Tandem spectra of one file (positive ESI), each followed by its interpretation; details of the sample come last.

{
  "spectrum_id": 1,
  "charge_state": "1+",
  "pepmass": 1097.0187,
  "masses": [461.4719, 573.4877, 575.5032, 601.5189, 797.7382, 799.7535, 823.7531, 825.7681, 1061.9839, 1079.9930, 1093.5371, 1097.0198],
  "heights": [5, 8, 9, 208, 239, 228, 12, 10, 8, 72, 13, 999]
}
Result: Ion C71H134NO6+, likely [M+NH4]+ of C71H130O6; structure open. Class: Glycerolipids. (p = 0.98). tR 738 s.
Peak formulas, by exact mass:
  1097.0198: precursor
  1079.9930: C71H131O6+ loss of NH3
  825.7681: C55H101O4+
  823.7531: C55H99O4+
  799.7535: C53H99O4+
  797.7382: C53H97O4+

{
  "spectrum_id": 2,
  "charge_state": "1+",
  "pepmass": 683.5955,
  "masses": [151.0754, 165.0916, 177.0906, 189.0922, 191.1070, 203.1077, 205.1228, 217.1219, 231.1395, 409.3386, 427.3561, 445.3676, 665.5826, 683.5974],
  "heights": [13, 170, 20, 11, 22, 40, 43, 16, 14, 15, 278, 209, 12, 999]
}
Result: Tentative composition C45H79O4+. (p = 0.73). tR 741 s.
Peak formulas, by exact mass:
  683.5974: precursor
  445.3676: C29H49O3+
  427.3561: C29H47O2+
  231.1395: C15H19O2+
  217.1219: C14H17O2+
  205.1228: C13H17O2+
  203.1077: C13H15O2+
  191.1070: C12H15O2+
  177.0906: C11H13O2+
  165.0916: C10H13O2+
  151.0754: C9H11O2+

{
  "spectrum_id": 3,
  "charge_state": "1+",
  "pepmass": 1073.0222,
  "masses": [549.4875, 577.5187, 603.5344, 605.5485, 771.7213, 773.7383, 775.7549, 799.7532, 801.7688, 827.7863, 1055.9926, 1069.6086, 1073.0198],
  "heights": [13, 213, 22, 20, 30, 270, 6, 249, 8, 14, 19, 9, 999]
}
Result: Tentative composition C69H134NO6+. tR 752 s.
Peak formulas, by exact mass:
  1073.0198: precursor
  1055.9926: C69H131O6+ loss of NH3
  827.7863: C55H103O4+
  799.7532: C53H99O4+
  773.7383: C51H97O4+
  771.7213: C51H95O4+
  605.5485: C39H73O4+
  603.5344: C39H71O4+

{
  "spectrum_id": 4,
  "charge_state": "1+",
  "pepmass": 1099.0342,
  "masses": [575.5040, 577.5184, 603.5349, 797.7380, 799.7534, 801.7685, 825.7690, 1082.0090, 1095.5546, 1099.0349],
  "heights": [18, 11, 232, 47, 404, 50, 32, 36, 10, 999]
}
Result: Ion C71H136NO6+, likely [M+NH4]+ of C71H132O6; structure open. Class: Glycerolipids. (p = 0.99). tR 753 s.
Peak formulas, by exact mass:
  1099.0349: precursor
  1082.0090: C71H133O6+ loss of NH3
  825.7690: C55H101O4+
  801.7685: C53H101O4+
  799.7534: C53H99O4+
  797.7380: C53H97O4+

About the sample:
Species: Rattus norvegicus
Method: QTOF positive mode
Material: mammary gland fat pad
Dataset: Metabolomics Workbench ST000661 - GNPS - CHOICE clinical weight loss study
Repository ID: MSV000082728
